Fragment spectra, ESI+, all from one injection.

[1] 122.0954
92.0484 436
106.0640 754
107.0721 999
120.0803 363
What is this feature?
Likely formula C8H11N ([M+H]+, ion C8H12N+). Elutes at 490 s.
Possible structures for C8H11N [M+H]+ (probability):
2,4,6-Trimethylpyridine, Cc1cc(C)nc(C)c1 38%
2,3,6-trimethylpyridine, Cc1ccc(C)c(C)n1 4%
not listed 58%
Assigned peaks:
106.0640: C7H8N+ loss of CH4
92.0484: C6H6N+ loss of C2H6

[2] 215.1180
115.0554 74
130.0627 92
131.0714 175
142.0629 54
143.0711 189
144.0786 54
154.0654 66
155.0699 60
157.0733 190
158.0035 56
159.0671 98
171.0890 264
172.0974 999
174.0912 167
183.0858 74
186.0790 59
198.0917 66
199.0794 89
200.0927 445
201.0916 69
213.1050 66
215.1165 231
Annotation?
Likely formula C13H14N2O ([M+H]+, ion C13H15N2O+). Elutes at 191 s.
Assigned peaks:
215.1165: precursor
198.0917: C13H12NO+ loss of NH3
174.0912: C11H12NO+ loss of C2H3N
154.0654: C11H8N+ loss of C2H7NO
144.0786: C10H10N+ loss of C3H5NO
142.0629: C10H8N+ loss of C3H7NO
115.0554: C9H7+ loss of C4H8N2O

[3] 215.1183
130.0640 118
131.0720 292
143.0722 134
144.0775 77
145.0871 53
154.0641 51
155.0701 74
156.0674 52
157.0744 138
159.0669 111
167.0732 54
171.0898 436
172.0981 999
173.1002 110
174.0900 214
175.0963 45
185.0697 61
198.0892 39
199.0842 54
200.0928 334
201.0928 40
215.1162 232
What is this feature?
Likely formula C13H14N2O ([M+H]+, ion C13H15N2O+). Elutes at 194 s.
Assigned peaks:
215.1162: precursor
199.0842: C12H11N2O+ loss of CH4
185.0697: C11H9N2O+ loss of C2H6
174.0900: C11H12NO+ loss of C2H3N
171.0898: C11H11N2+ loss of C2H4O
157.0744: C10H9N2+ loss of C3H6O
154.0641: C11H8N+ loss of C2H7NO
130.0640: C9H8N+ loss of C4H7NO

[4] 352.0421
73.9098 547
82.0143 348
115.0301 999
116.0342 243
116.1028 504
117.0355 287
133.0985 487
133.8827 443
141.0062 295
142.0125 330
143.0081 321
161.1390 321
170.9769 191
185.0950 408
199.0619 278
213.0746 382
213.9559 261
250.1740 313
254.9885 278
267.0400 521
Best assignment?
C14H13N3O4S2, seen as [M+H]+; assigned to Meloxicam, Cc1cnc(NC(=O)C2=C(O)c3ccccc3S(=O)(=O)N2C)s1. Class: Benzothiazines. Elutes at 341 s.
Possible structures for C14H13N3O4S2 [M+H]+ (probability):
Meloxicam, Cc1cnc(NC(=O)C2=C(O)c3ccccc3S(=O)(=O)N2C)s1 93%
not listed 7%
Assigned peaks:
267.0400: C11H11N2O4S+ loss of C3H3NS
254.9885: C9H7N2O3S2+ loss of C5H7NO
185.0950: C13H13O+ loss of CHN3O3S2
170.9769: C3H7O4S2+ loss of C11H7N3
143.0081: C4H3N2O4+
142.0125: C5H4NO4+

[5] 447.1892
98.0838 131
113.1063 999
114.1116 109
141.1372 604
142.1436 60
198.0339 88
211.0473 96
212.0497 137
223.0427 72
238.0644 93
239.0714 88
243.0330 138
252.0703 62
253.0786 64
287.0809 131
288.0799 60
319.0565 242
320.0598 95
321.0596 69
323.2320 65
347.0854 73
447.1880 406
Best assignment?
C22H30N4O2S2, seen as [M+H]+; assigned to Thioproperazine, CN1CCN(CCCN2c3ccccc3Sc3ccc(S(=O)(=O)N(C)C)cc32)CC1. Class: Benzothiazines. Elutes at 242 s.
Possible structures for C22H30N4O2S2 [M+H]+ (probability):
Thioproperazine, CN1CCN(CCCN2c3ccccc3Sc3ccc(S(=O)(=O)N(C)C)cc32)CC1 100%
not listed 0%
Assigned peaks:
447.1880: precursor
347.0854: C17H19N2O2S2+ (*CCCN1c2ccccc2Sc2ccc(S(=O)(=O)N(C)C)cc21)
319.0565: C15H15N2O2S2+ (*CN1c2ccccc2Sc2ccc(S(=O)(=O)N(C)C)cc21)
287.0809: C15H15N2O2S+ loss of C7H16N2S
243.0330: C11H7N4OS+
141.1372: C8H17N2+ (*CCCN1CCN(C)CC1)
113.1063: C6H13N2+ (*CN1CCN(C)CC1)

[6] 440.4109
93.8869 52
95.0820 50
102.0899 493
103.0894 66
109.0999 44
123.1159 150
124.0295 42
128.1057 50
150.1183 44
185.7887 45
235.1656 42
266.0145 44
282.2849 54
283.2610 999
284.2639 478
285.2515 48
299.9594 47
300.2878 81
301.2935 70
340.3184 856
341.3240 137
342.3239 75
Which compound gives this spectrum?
Likely formula C27H53NO3 ([M+H]+, ion C27H54NO3+). Elutes at 361 s.
Possible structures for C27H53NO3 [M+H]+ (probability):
CCCCCCCCCCCCCCCC(=O)OCCN1C(C)(C)CC(O)CC1(C)C (in silico) 21%
not listed 79%
Assigned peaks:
340.3184: C21H42NO2+ loss of C6H12O
300.2878: C18H38NO2+ loss of C9H16O
283.2610: C18H35O2+ loss of C9H19NO
128.1057: C7H14NO+
123.1159: C9H15+
109.0999: C8H13+
102.0899: C5H12NO+

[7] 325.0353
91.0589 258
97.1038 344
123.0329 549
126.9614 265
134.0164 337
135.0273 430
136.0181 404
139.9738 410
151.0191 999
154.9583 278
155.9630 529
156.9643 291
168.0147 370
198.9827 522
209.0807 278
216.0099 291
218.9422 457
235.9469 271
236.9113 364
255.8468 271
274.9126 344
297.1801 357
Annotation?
C10H16N2O4S3, seen as [M+H]+; assigned to Dorzolamide, CCNC1CC(C)S(=O)(=O)c2sc(S(N)(=O)=O)cc21. Class: Thiophenes. Elutes at 85 s.
Possible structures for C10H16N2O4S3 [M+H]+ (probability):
Dorzolamide, CCNC1CC(C)S(=O)(=O)c2sc(S(N)(=O)=O)cc21 100%
not listed 0%
Assigned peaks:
235.9469: C6H6NO3S3+ loss of C4H11NO
198.9827: C3H7N2O4S2+ loss of C7H10S
168.0147: C4H10NO2S2+ loss of C6H7NO2S
151.0191: C8H7OS+ loss of C2H10N2O3S2
135.0273: C8H7S+ loss of C2H10N2O4S2
91.0589: C4H11S+

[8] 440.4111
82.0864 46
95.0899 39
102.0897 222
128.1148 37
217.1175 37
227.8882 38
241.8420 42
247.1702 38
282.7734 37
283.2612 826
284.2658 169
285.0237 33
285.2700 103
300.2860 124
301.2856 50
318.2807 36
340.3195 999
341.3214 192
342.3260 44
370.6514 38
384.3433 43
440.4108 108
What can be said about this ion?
Likely formula C27H53NO3 ([M+H]+, ion C27H54NO3+). Elutes at 359 s.
Possible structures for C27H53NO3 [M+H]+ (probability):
CCCCCCCCCCCCCCCC(=O)OCCN1C(C)(C)CC(O)CC1(C)C (in silico) 21%
not listed 79%
Assigned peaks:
440.4108: precursor
384.3433: C23H46NO3+ loss of C4H8
340.3195: C21H42NO2+ loss of C6H12O
300.2860: C18H38NO2+ loss of C9H16O
283.2612: C18H35O2+ loss of C9H19NO
102.0897: C5H12NO+

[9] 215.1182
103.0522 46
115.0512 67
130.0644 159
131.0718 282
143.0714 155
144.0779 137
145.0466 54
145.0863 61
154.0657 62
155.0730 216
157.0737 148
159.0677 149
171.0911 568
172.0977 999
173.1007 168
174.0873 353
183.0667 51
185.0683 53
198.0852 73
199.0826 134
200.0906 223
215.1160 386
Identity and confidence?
Likely formula C13H14N2O ([M+H]+, ion C13H15N2O+). Class: Harmala alkaloids. Elutes at 193 s.
Assigned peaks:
215.1160: precursor
185.0683: C11H9N2O+ loss of C2H6
171.0911: C11H11N2+ loss of C2H4O
157.0737: C10H9N2+ loss of C3H6O
154.0657: C11H8N+ loss of C2H7NO
130.0644: C9H8N+ loss of C4H7NO
103.0522: C8H7+ loss of C5H8N2O

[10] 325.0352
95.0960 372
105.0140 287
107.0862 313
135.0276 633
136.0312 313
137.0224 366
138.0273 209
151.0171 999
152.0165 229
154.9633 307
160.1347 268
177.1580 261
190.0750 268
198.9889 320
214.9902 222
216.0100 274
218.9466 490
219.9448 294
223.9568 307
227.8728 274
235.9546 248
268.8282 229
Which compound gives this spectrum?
C10H16N2O4S3, seen as [M+H]+; assigned to Dorzolamide, CCNC1CC(C)S(=O)(=O)c2sc(S(N)(=O)=O)cc21. Class: Thiophenes. Elutes at 82 s.
Possible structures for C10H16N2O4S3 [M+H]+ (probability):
Dorzolamide, CCNC1CC(C)S(=O)(=O)c2sc(S(N)(=O)=O)cc21 100%
not listed 0%
Assigned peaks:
152.0165: C7H6NOS+ loss of C3H11NO3S2
151.0171: C3H7N2O3S+ loss of C7H10OS2
137.0224: C7H5O3+ loss of C3H12N2OS3
107.0862: C8H11+

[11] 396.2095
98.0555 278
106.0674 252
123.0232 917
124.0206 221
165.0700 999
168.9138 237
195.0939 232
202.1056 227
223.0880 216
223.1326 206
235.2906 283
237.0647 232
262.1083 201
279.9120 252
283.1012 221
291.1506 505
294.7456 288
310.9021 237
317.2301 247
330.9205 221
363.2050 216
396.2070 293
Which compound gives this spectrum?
C23H26FN3O2, seen as [M+H]+; assigned to Spiperone, O=C(CCCN1CCC2(CC1)C(=O)NCN2c1ccccc1)c1ccc(F)cc1. Class: Organooxygen compounds. Elutes at 239 s.
Possible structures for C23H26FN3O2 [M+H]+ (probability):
Spiperone, O=C(CCCN1CCC2(CC1)C(=O)NCN2c1ccccc1)c1ccc(F)cc1 100%
not listed 0%
Assigned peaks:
396.2070: precursor
363.2050: C23H27N2O2+ loss of FN
237.0647: C14H9N2O2+ loss of C9H18FN
195.0939: C10H12FN2O+
124.0206: C6H3FNO+
106.0674: C4H9FNO+

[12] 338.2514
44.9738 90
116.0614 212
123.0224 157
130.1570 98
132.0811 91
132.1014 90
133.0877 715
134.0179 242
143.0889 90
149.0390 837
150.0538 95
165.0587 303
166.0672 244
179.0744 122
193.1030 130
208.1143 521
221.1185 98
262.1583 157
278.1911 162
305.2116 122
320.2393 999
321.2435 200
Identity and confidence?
C20H35NOS, seen as [M+H]+; assigned to suloctidil, CCCCCCCCNC(C)C(O)c1ccc(SC(C)C)cc1. Elutes at 300 s.
Possible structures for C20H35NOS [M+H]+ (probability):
suloctidil, CCCCCCCCNC(C)C(O)c1ccc(SC(C)C)cc1 100%
not listed 0%
Assigned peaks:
320.2393: C20H34NS+ loss of H2O
278.1911: C17H28NS+ loss of C3H8O
208.1143: C12H18NS+ loss of C8H18O
193.1030: C12H17S+ loss of C8H19NO
166.0672: C9H12NS+ loss of C11H24O
143.0889: C8H15S+ loss of C12H21NO
132.0811: C9H10N+
130.1570: C8H20N+ (*NCCCCCCCC)

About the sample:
Instrument: maXis
Sample metadata: extract: methanol; dose: 10 µM; run type: standard
Study: NIH Pharmacologically Active Library
